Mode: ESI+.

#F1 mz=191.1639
{57.070, 16} "C4H9+"
{59.050, 100} "C3H7O+"
{81.070, 5} "C6H9+"
{105.963, 8}
{107.086, 7} "C8H11+ (C2H12O3 lost)"
{108.904, 6}
{121.101, 6} "C9H13+ (CH10O3 lost)"
{131.085, 4}
{133.101, 9}
{149.931, 9}
{149.953, 5}
{167.963, 5}
{167.976, 11}
{173.132, 7}
ID: Ion C10H23O3+, likely [M+H]+ of C10H22O3; structure open. Retention time: 10.4 min.
Structure candidates for C10H22O3 [M+H]+, most likely first: 1-(1-butoxypropan-2-yloxy)propan-2-ol, CCCCOCC(C)OCC(C)O 7%; 3-(3-butoxypropoxy)propan-1-ol, CCCCOCCCOCCCO (in silico) 4%; none of these 89%

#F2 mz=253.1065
{55.055, 7} "C4H7+"
{57.071, 6} "C4H9+"
{67.055, 7} "C5H7+"
{69.070, 27} "C5H9+"
{81.070, 19} "C6H9+"
{83.086, 27} "C6H11+"
{93.070, 5} "C7H9+"
{95.086, 22} "C7H11+"
{97.101, 34} "C7H13+"
{99.081, 6} "C6H11O+"
{107.085, 7} "C8H11+"
{109.101, 13} "C8H13+"
{111.080, 7} "C7H11O+"
{111.117, 19}
{119.086, 5} "C9H11+"
{121.101, 27} "C9H13+"
{123.116, 9} "C9H15+"
{125.096, 5} "C8H13O+"
{125.132, 5}
{133.101, 12} "C10H13+"
{135.116, 25} "C10H15+"
{137.132, 7} "C10H17+"
{139.111, 7} "C9H15O+"
{147.117, 10} "C11H15+"
{149.132, 6}
{151.111, 6} "C10H15O+"
{151.148, 6}
{153.127, 5} "C10H17O+ (C3O4 lost)"
{161.133, 9}
{165.127, 7} "C11H17O+ (C2O4 lost)"
{175.038, 31} "C10H7O3+ (C3H10O2 lost)"
{179.143, 6}
{193.194, 6}
{207.065, 100} "C11H11O4+ (C2H6O lost)"
{217.194, 33}
{235.205, 34}
ID: Ion C13H17O5+, likely [M+H]+ of C13H16O5; structure open. Retention time: 10.8 min.
Structure candidates for C13H16O5 [M+H]+, most likely first: ethyl (E)-3-(4-hydroxy-3,5-dimethoxyphenyl)prop-2-enoate, CCOC(=O)C=Cc1cc(OC)c(O)c(OC)c1 45%; none of these 55%

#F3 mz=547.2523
{133.101, 10} "C10H13+"
{137.096, 6} "C9H13O+"
{177.054, 100} "C10H9O3+"
{191.143, 14} "C13H19O+"
{321.096, 8} "C16H17O7+"
{339.107, 62} "C16H19O8+"
ID: Ion formula C29H39O10+; adduct and structure open. Retention time: 10.1 min.

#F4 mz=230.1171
{68.101, 4}
{86.097, 9}
{121.065, 100} "C8H9O+"
{132.102, 8}
{188.106, 81} "C12H14NO+ (C2H2O lost)"
{202.122, 4} "C13H16NO+ (CO lost)"
{230.117, 56} "C14H16NO2+ precursor"
ID: Ion C14H16NO2+, likely [M+H]+ of C14H15NO2; structure open. Retention time: 10.8 min.
Structure candidates for C14H15NO2 [M+H]+, most likely first: Cc1ccc(C=O)n1CCc1ccc(O)cc1 (in silico) 12%; none of these 88%

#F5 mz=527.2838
{57.034, 12} "C3H5O+"
{83.086, 6} "C6H11+"
{85.065, 4} "C5H9O+"
{91.054, 10} "C7H7+"
{109.065, 10} "C7H9O+"
{117.070, 8} "C9H9+"
{131.070, 10} "C6H11O3+"
{131.085, 8} "C10H11+"
{145.101, 10} "C11H13+"
{147.080, 12} "C10H11O+"
{157.101, 12} "C12H13+"
{159.116, 5} "C12H15+"
{161.096, 9} "C11H13O+"
{171.117, 5} "C13H15+"
{175.111, 5} "C12H15O+"
{183.116, 5} "C14H15+"
{199.148, 8} "C15H19+"
{201.127, 8} "C14H17O+"
{217.159, 22} "C15H21O+"
{237.163, 6} "C18H21+"
{255.173, 14} "C18H23O+"
{273.184, 40} "C18H25O2+"
{291.195, 4} "C18H27O3+"
{293.174, 8} "C17H25O4+"
{347.220, 94}
{365.231, 100} "C21H33O5+"
{509.331, 9}
ID: Ion formula C27H43O10+; adduct and structure open. Retention time: 9.8 min.

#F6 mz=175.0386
{91.054, 58} "C7H7+ (C3O3 lost)"
{105.070, 4}
{119.049, 100} "C8H7O+ (C2O2 lost)"
{119.085, 8}
{133.101, 9}
{145.028, 4} "C9H5O2+ (CH2O lost)"
{147.044, 72} "C9H7O2+ (CO lost)"
{147.116, 5}
{157.039, 5}
{175.038, 44} "C10H7O3+ precursor"
ID: Ion formula C10H7O3+; adduct and structure open. Possibly formed in the source. Retention time: 10.7 min.

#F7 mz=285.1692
{67.055, 4} "C5H7+"
{79.054, 3} "C6H7+"
{81.070, 8} "C6H9+"
{83.086, 3} "C6H11+"
{91.055, 3} "C7H7+"
{93.070, 6} "C7H9+"
{95.086, 10} "C7H11+"
{105.070, 5} "C8H9+"
{107.049, 3} "C7H7O+"
{107.085, 4} "C8H11+"
{109.101, 7} "C8H13+"
{119.086, 7} "C9H11+"
{121.101, 5} "C9H13+"
{123.117, 4} "C9H15+"
{133.101, 5} "C10H13+"
{135.116, 4} "C10H15+"
{147.080, 3} "C10H11O+"
{147.117, 6} "C11H15+"
{159.116, 3} "C12H15+"
{161.132, 24} "C12H17+"
{171.117, 7} "C13H15+"
{175.148, 4} "C13H19+"
{179.143, 5} "C12H19O+"
{185.132, 6} "C14H17+"
{189.127, 4} "C13H17O+ (C2H8O4 lost)"
{203.143, 7} "C14H19O+ (CH6O4 lost)"
{207.137, 8} "C13H19O2+ (C2H6O3 lost)"
{213.127, 4} "C15H17O+ (H8O4 lost)"
{221.153, 10} "C14H21O2+ (CH2O2 + H2O lost)"
{225.148, 3} "C13H21O3+ (C2H4O2 lost)"
{231.137, 8} "C15H19O2+ (3 H2O lost)"
{249.148, 9} "C15H21O3+ (2 H2O lost)"
{249.184, 5}
{267.158, 15} "C15H23O4+ (H2O lost)"
{267.194, 8}
{285.169, 100} "C15H25O5+ precursor"
ID: Ion C15H25O5+, likely [M+H]+ of C15H24O5; structure open. Retention time: 10.3 min.
Structure candidates for C15H24O5 [M+H]+, most likely first: Dihydroartemisinin, CC1CCC2C(C)C(O)OC3OC4(C)CCC1C32OO4 26%; none of these 74%

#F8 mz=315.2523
{67.055, 8} "C5H7+"
{68.044, 9}
{69.070, 5} "C5H9+"
{81.070, 21} "C6H9+"
{83.086, 4} "C6H11+"
{95.086, 24} "C7H11+"
{109.101, 14} "C8H13+"
{121.101, 7} "C9H13+"
{123.117, 13} "C9H15+"
{133.101, 4} "C10H13+"
{135.117, 8} "C10H15+"
{137.132, 5} "C10H17+"
{147.116, 4} "C11H15+"
{149.132, 4} "C11H17+"
{159.116, 4} "C12H15+"
{177.054, 9}
{212.200, 15}
{243.174, 5}
{243.210, 9} "C18H27+ (H8O4 lost)"
{261.186, 12}
{261.220, 19} "C18H29O+ (3 H2O lost)"
{279.196, 17}
{279.231, 100} "C18H31O2+ (2 H2O lost)"
{297.208, 6}
{297.241, 54} "C18H33O3+ (H2O lost)"
{315.253, 5} "C18H35O4+ precursor"
ID: Ion formula C18H35O4+; adduct and structure open. Retention time: 10.2 min.

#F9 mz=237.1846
{67.055, 9} "C5H7+"
{69.034, 7} "C4H5O+"
{69.070, 9} "C5H9+"
{71.050, 64} "C4H7O+"
{81.070, 100} "C6H9+"
{85.065, 8} "C5H9O+"
{93.070, 17} "C7H9+"
{95.086, 26} "C7H11+"
{97.065, 9} "C6H9O+"
{99.081, 78} "C6H11O+"
{105.070, 16} "C8H9+"
{107.085, 29} "C8H11+"
{109.065, 17} "C7H9O+"
{109.101, 55} "C8H13+"
{111.044, 7} "C6H7O2+"
{119.085, 12} "C9H11+"
{121.101, 26} "C9H13+"
{123.116, 12} "C9H15+"
{125.096, 18} "C8H13O+"
{127.075, 74} "C7H11O2+"
{127.112, 63} "C8H15O+"
{133.101, 74} "C10H13+"
{135.117, 12} "C10H15+"
{143.106, 17} "C8H15O2+ (C7H10 lost)"
{145.101, 21}
{147.117, 17} "C11H15+ (C4H10O2 lost)"
{149.132, 8} "C11H17+ (C4H8O2 lost)"
{151.111, 89} "C10H15O+ (C5H10O lost)"
{155.106, 30} "C9H15O2+ (C6H10 lost)"
{159.117, 9} "C12H15+ (C3H10O2 lost)"
{161.132, 9} "C12H17+ (C3H8O2 lost)"
{165.127, 9} "C11H17O+ (C4H8O lost)"
{169.122, 13} "C10H17O2+ (C5H8 lost)"
{201.163, 12} "C15H21+ (2 H2O lost)"
{219.174, 27} "C15H23O+ (H2O lost)"
{237.184, 38} "C15H25O2+ precursor"
ID: Ion formula C15H25O2+; adduct and structure open. Retention time: 10.2 min.

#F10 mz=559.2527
{69.034, 6} "C4H5O+"
{107.085, 11} "C8H11+"
{133.101, 100} "C10H13+"
{135.080, 20} "C9H11O+"
{137.096, 82} "C9H13O+"
{149.132, 13} "C11H17+"
{173.132, 7} "C13H17+"
{175.039, 7} "C10H7O3+"
{191.143, 86} "C13H19O+"
{207.065, 96} "C11H11O4+"
{351.106, 7} "C17H19O8+"
{369.118, 25} "C17H21O9+"
{559.246, 19} "C30H39O10+ precursor"
ID: Best ion formula, uncertain: C30H39O10+. Retention time: 10.0 min.

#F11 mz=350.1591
{70.066, 6} "C4H8N+"
{98.060, 100} "C5H8NO+"
{191.070, 4} "C11H11O3+"
{219.064, 77} "C12H11O4+"
{233.080, 6} "C13H13O4+"
{265.106, 14} "C14H17O5+ (C4H7NO lost)"
{304.117, 32} "C16H18NO5+ (C2H6O lost)"
{350.160, 11} "C18H24NO6+ precursor"
ID: Ion C18H24NO6+, likely [M+H]+ of C18H23NO6; structure open. Retention time: 9.7 min.

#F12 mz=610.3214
{177.054, 72} "C10H9O3+"
{321.096, 5} "C16H17O7+"
{339.107, 100} "C16H19O8+"
ID: Ion C31H48NO11+, likely [M+NH4]+ of C31H44O11; structure open. Likely class: Prenol lipids. Retention time: 10.4 min.

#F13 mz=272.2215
{71.050, 32} "C4H7O+"
{81.070, 10} "C6H9+"
{93.070, 7} "C7H9+"
{95.086, 16} "C7H11+"
{99.081, 6} "C6H11O+"
{105.070, 5} "C8H9+"
{107.085, 9} "C8H11+"
{109.101, 11} "C8H13+"
{119.085, 5} "C9H11+"
{121.101, 6} "C9H13+"
{123.117, 6} "C9H15+"
{125.096, 24} "C8H13O+"
{127.075, 10} "C7H11O2+"
{127.111, 8} "C8H15O+"
{131.086, 5} "C10H11+"
{133.101, 68} "C10H13+"
{143.106, 43} "C8H15O2+"
{145.101, 7} "C11H13+"
{147.116, 10} "C11H15+"
{149.132, 22} "C11H17+"
{151.112, 8}
{155.106, 6} "C9H15O2+"
{159.117, 7} "C12H15+"
{161.132, 5} "C12H17+"
{167.143, 100} "C11H19O+"
{169.123, 8} "C10H17O2+"
{201.163, 13} "C15H21+ (H9NO3 lost)"
{219.174, 99} "C15H23O+ (2 H2O + NH3 lost)"
{237.184, 34} "C15H25O2+ (H2O + NH3 lost)"
ID: Ion C15H30NO3+, likely [M+NH4]+ of C15H26O3; structure open. Retention time: 10.3 min.

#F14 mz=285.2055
{83.086, 28} "C6H11+"
{93.070, 4} "C7H9+"
{95.086, 7} "C7H11+"
{111.080, 30} "C7H11O+"
{119.086, 5} "C9H11+"
{121.101, 28} "C9H13+"
{123.080, 5} "C8H11O+"
{129.091, 22} "C7H13O2+"
{137.096, 7} "C9H13O+"
{139.111, 8} "C9H15O+"
{147.116, 7} "C11H15+"
{165.127, 7} "C11H17O+"
{213.163, 7} "C16H21+ (H8O4 lost)"
{231.175, 7} "C16H23O+ (3 H2O lost)"
{249.184, 41} "C16H25O2+ (2 H2O lost)"
{267.195, 100} "C16H27O3+ (H2O lost)"
{285.205, 36} "C16H29O4+ precursor"
ID: Ion formula C16H29O4+; adduct and structure open. Retention time: 9.7 min.

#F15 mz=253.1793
{55.055, 11} "C4H7+"
{67.055, 43} "C5H7+"
{69.070, 21} "C5H9+"
{79.055, 38} "C6H7+"
{81.070, 62} "C6H9+"
{83.086, 22} "C6H11+"
{91.054, 28} "C7H7+"
{93.070, 87} "C7H9+"
{95.086, 54} "C7H11+"
{97.065, 11} "C6H9O+"
{97.101, 22} "C7H13+"
{105.070, 23} "C8H9+"
{107.086, 78} "C8H11+"
{109.101, 25} "C8H13+"
{117.070, 24} "C9H9+"
{119.085, 42} "C9H11+"
{121.101, 100} "C9H13+"
{123.080, 10} "C8H11O+"
{131.085, 31} "C10H11+"
{133.101, 48} "C10H13+"
{135.080, 15} "C9H11O+"
{135.116, 28} "C10H15+"
{137.096, 18} "C9H13O+"
{143.086, 11}
{147.116, 16} "C11H15+"
{157.101, 13} "C12H13+ (C3H12O3 lost)"
{171.116, 11} "C13H15+ (C2H10O3 lost)"
{173.132, 17} "C13H17+ (C2H8O3 lost)"
{175.147, 14} "C13H19+ (C2H6O3 lost)"
{189.163, 32} "C14H21+ (CH2O2 + H2O lost)"
{199.147, 36} "C15H19+ (3 H2O lost)"
{212.108, 10}
{217.158, 29} "C15H21O+ (2 H2O lost)"
{217.193, 11}
{235.169, 84} "C15H23O2+ (H2O lost)"
{253.176, 16}
ID: Ion formula C15H25O3+; adduct and structure open. Retention time: 10.1 min.

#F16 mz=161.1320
{67.055, 3} "C5H7+ (C7H10 lost)"
{69.070, 2} "C5H9+ (C7H8 lost)"
{79.054, 3} "C6H7+ (C6H10 lost)"
{81.070, 5} "C6H9+ (C6H8 lost)"
{91.054, 9} "C7H7+ (C5H10 lost)"
{93.070, 4} "C7H9+ (C5H8 lost)"
{95.086, 2} "C7H11+ (C5H6 lost)"
{105.070, 19} "C8H9+ (C4H8 lost)"
{107.086, 1} "C8H11+ (C4H6 lost)"
{119.085, 29} "C9H11+ (C3H6 lost)"
{119.957, 5}
{133.064, 2}
{133.101, 24} "C10H13+ (C2H4 lost)"
{137.967, 3}
{161.132, 100} "C12H17+ precursor"
ID: Ion formula C12H17+; adduct and structure open. Retention time: 10.7 min.

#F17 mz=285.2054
{83.086, 28} "C6H11+"
{95.086, 8} "C7H11+"
{111.080, 32} "C7H11O+"
{119.085, 10} "C9H11+"
{121.101, 29} "C9H13+"
{123.081, 4} "C8H11O+"
{129.091, 18} "C7H13O2+"
{137.096, 11} "C9H13O+"
{139.112, 5} "C9H15O+"
{147.116, 5} "C11H15+"
{165.091, 5}
{165.127, 6} "C11H17O+"
{201.112, 8} "C10H17O4+ (C6H12 lost)"
{213.163, 5} "C16H21+ (H8O4 lost)"
{231.174, 8} "C16H23O+ (3 H2O lost)"
{249.184, 46} "C16H25O2+ (2 H2O lost)"
{267.195, 100} "C16H27O3+ (H2O lost)"
{285.205, 53} "C16H29O4+ precursor"
ID: Ion formula C16H29O4+; adduct and structure open. Retention time: 10.2 min.

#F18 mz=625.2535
{121.065, 13} "C8H9O+"
{138.091, 5}
{164.070, 5}
{201.054, 7}
{265.085, 7}
{293.080, 18}
{307.096, 34} "C19H15O4+"
{325.106, 100} "C19H17O5+"
{351.085, 62} "C20H15O6+"
{462.190, 52} "C27H28NO6+"
{488.169, 10}
{625.252, 61} "C36H37N2O8+ precursor"
ID: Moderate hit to Grossamide or its isomer, COc1cc(C2Oc3c(OC)cc(C=CC(=O)NCCc4ccc(O)cc4)cc3C2C(=O)NCCc2ccc(O)cc2)ccc1O; C36H36N2O8 as [M+H]+. The formula is firmer than the structure. Belongs to Phenylpropanoids and polyketides / 2-arylbenzofuran flavonoids. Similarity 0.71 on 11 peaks. Retention time: 10.5 min.

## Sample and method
Organism or sample type: Solanum cladotrichum
Instrument: Q Exactive Plus
Preparation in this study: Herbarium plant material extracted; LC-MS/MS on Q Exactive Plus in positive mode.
Method: positive mode, Q Exactive Plus
Material: herbarium plant specimen
Data set: RFA Herbarium Solanum samples 2018
